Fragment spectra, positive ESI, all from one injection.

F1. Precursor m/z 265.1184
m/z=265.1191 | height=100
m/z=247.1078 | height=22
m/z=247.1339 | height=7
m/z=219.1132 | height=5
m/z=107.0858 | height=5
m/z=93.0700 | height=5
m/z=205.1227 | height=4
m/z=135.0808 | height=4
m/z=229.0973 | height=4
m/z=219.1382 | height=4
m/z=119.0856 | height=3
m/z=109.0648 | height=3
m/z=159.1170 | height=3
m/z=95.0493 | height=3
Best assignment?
Composition C13H17N2O4+; not identified further. It comes off at 85 s.
Peaks: 93.0700 C7H9+ | 95.0493 C6H7O+ | 107.0858 C8H11+ | 109.0648 C7H9O+ | 119.0856 C9H11+ | 135.0808 C9H11O+ | 159.1170 C12H15+ | 219.1132 C12H15N2O2+ (loss of CH2O2) | 229.0973 C13H13N2O2+ (loss of 2 H2O) | 247.1078 C13H15N2O3+ (loss of H2O) | 265.1191 C13H17N2O4+ (precursor)

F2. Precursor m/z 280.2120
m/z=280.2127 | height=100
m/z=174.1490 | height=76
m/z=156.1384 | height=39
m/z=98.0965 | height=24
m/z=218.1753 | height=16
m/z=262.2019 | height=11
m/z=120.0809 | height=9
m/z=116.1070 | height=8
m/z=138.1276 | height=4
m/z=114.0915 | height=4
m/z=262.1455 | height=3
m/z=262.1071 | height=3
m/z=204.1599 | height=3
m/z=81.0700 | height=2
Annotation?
Composition C13H30NO5+; not identified further. It comes off at 86 s.
Peaks: 98.0965 C6H12N+ | 114.0915 C6H12NO+ | 116.1070 C6H14NO+ | 120.0809 C8H10N+ | 138.1276 C9H16N+ | 174.1490 C9H20NO2+ | 218.1753 C11H24NO3+ (loss of C2H6O2) | 262.2019 C13H28NO4+ (loss of H2O) | 280.2127 C13H30NO5+ (precursor)

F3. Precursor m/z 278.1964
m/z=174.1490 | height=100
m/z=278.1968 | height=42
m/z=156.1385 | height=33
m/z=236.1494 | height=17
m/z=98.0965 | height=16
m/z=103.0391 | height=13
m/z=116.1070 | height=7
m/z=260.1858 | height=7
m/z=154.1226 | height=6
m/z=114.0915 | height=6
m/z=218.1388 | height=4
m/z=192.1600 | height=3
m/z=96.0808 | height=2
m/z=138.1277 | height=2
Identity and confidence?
Composition C13H28NO5+; not identified further. Class: Carboxylic acids and derivatives. It comes off at 86 s.
Peaks: 98.0965 C6H12N+ | 103.0391 C4H7O3+ | 114.0915 C6H12NO+ | 116.1070 C6H14NO+ | 156.1385 C9H18NO+ | 174.1490 C9H20NO2+ | 218.1388 C10H20NO4+ (loss of C3H8O) | 236.1494 C10H22NO5+ (loss of C3H6) | 260.1858 C13H26NO4+ (loss of H2O) | 278.1968 C13H28NO5+ (precursor)

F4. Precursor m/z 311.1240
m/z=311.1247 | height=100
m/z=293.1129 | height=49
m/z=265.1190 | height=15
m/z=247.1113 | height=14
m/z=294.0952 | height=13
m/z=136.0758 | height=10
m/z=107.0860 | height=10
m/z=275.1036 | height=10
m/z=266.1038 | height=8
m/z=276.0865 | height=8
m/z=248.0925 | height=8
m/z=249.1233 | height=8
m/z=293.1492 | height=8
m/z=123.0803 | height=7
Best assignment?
Ion C14H19N2O6+, likely [M+H]+ of C14H18N2O6; structure open. It comes off at 87 s.
Peaks: 107.0860 C8H11+ | 123.0803 C8H11O+ | 136.0758 C8H10NO+ | 248.0925 C13H14NO4+ (loss of CH5NO2) | 249.1233 C13H17N2O3+ (loss of CH2O3) | 265.1190 C13H17N2O4+ (loss of CH2O2) | 275.1036 C14H15N2O4+ (loss of 2 H2O) | 276.0865 C14H14NO5+ (loss of H2O + NH3) | 293.1129 C14H17N2O5+ (loss of H2O) | 311.1247 C14H19N2O6+ (precursor)

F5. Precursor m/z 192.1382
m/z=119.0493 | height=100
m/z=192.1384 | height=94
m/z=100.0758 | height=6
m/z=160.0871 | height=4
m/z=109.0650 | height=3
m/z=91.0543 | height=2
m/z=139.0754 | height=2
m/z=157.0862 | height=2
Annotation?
Composition C12H18NO+; not identified further. Class: Benzene and substituted derivatives. It comes off at 87 s.
Peaks: 100.0758 C5H10NO+ (loss of C7H8) | 119.0493 C8H7O+ (loss of C4H11N) | 192.1384 C12H18NO+ (precursor)

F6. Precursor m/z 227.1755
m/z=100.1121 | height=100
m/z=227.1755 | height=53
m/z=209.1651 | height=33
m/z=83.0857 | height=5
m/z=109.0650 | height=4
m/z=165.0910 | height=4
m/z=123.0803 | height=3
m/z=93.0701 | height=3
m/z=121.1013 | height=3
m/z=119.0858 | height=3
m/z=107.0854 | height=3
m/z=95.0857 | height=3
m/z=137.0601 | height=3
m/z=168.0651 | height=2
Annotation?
Composition C12H23N2O2+; not identified further. It comes off at 88 s.
Peaks: 83.0857 C6H11+ | 100.1121 C6H14N+ | 209.1651 C12H21N2O+ (loss of H2O) | 227.1755 C12H23N2O2+ (precursor)

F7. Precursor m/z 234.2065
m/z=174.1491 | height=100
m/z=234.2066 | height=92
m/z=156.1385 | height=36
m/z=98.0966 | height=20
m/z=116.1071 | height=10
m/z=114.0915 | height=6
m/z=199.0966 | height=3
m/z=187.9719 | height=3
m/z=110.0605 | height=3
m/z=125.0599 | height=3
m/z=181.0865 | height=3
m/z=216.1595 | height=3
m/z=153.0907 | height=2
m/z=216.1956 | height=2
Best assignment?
Composition C12H28NO3+; not identified further. Class: Organooxygen compounds. It comes off at 89 s.
Peaks: 98.0966 C6H12N+ | 114.0915 C6H12NO+ | 116.1071 C6H14NO+ | 156.1385 C9H18NO+ (loss of C3H10O2) | 174.1491 C9H20NO2+ (loss of C3H8O) | 234.2066 C12H28NO3+ (precursor)

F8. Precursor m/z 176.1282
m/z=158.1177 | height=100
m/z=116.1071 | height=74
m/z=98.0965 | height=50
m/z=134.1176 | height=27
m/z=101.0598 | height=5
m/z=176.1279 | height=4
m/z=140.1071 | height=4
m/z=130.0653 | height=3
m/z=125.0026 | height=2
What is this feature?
Ion C8H18NO3+, likely [M+H]+ of C8H17NO3; structure open. It comes off at 90 s.
Chance of each structure for C8H17NO3 [M+H]+: N,N-bis(2-hydroxypropyl)acetamide, CC(=O)N(CC(C)O)CC(C)O, p=0.12 | other, p=0.88
Peaks: 98.0965 C6H12N+ (loss of C2H6O3) | 101.0598 C5H9O2+ (loss of C3H9NO) | 116.1071 C6H14NO+ (loss of C2H4O2) | 134.1176 C6H16NO2+ (loss of C2H2O) | 140.1071 C8H14NO+ (loss of 2 H2O) | 158.1177 C8H16NO2+ (loss of H2O) | 176.1279 C8H18NO3+ (precursor)

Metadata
Source given for the study: environmental samples
Mass spectrometer: Q Exactive
Study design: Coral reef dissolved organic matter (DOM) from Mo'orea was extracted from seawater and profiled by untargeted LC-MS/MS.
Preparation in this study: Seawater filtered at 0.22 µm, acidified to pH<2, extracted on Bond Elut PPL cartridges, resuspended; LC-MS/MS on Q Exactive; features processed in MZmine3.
Material: seawater DOM (PPL extract)
Setting: coral reef, Mo'orea
Method: Q Exactive LC-MS/MS, PPL extract
Dataset: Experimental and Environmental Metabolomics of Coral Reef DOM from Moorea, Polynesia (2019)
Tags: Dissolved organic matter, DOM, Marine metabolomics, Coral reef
